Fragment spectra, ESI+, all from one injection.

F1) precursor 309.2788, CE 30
69.070:31[C5H9+] 72.051:21 73.073:21 109.101:47[C8H13+] 111.117:22[C8H15+ (loss of C12H22O2)] 123.080:49[C8H11O+ (loss of C12H26O)] 123.117:55[C9H15+ (loss of C11H22O2)] 137.133:100[C10H17+ (loss of C10H20O2)] 149.133:43 151.149:41[C11H19+ (loss of C9H18O2)] 155.144:65[C10H19O+ (loss of C10H18O)] 205.195:29[C15H25+ (loss of C5H12O2)] 309.281:26[C20H37O2+ (precursor)]
Result: Ion formula C20H37O2+; adduct and structure open. Retention 2.7 min.

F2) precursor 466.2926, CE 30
57.033:2 81.070:4 83.085:3 94.066:2 95.085:3 97.064:4 97.101:3 109.100:2 121.101:3 135.116:5[C10H15+] 215.043:2 325.274:100[C20H37O3+ (loss of C2H8NO4P)] 326.278:5
Result: lysophosphatidylethanolamine; LPE 17:1; C22H44NO7P; [M+H]+. The chain is known only by its carbons and double bonds. Retention 2.7 min.

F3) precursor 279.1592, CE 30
57.070:3 149.023:100[C8H5O3+ (loss of C8H18O)]
Result: Ion formula C16H23O4+; adduct and structure open. Retention 2.7 min.
Ranked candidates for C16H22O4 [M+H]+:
  26% Dibutyl phthalate, CCCCOC(=O)c1ccccc1C(=O)OCCCC
  10% Diisobutyl phthalate, CC(C)COC(=O)c1ccccc1C(=O)OCC(C)C
  8% Octyl hydrogen phthalate, CCCCCCCCOC(=O)c1ccccc1C(=O)O
  4% MEHP, CCCCC(CC)COC(=O)c1ccccc1C(=O)O
  52% not listed

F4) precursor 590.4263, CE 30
71.086:39[C5H11+] 89.060:94 90.051:28 97.065:33[C6H9O+] 133.086:100 247.206:53[C17H27O+] 248.286:29 291.234:51
Result: Ion C31H60NO9+, likely [M+NH4]+ of C31H56O9; structure open. Retention 2.7 min.
Ranked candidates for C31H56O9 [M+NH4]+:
  45% CCCCCCCCCc1ccc(OCCOCCOCCOCCOCCOCCOCCOCCO)cc1
  4% CCCCCCCCCc1ccccc1OCCOCCOCCOCCOCCOCCOCCOCCO
  51% not listed

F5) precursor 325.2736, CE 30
97.065:38[C6H9O+] 109.101:34[C8H13+] 121.102:42[C9H13+] 123.080:55[C8H11O+] 325.274:100[C20H37O3+ (precursor)]
Result: Ion formula C20H37O3+; adduct and structure open. Retention 2.7 min.

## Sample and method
Mass spectrometer: Thermo Orbitrap ID-X Tribrid
Study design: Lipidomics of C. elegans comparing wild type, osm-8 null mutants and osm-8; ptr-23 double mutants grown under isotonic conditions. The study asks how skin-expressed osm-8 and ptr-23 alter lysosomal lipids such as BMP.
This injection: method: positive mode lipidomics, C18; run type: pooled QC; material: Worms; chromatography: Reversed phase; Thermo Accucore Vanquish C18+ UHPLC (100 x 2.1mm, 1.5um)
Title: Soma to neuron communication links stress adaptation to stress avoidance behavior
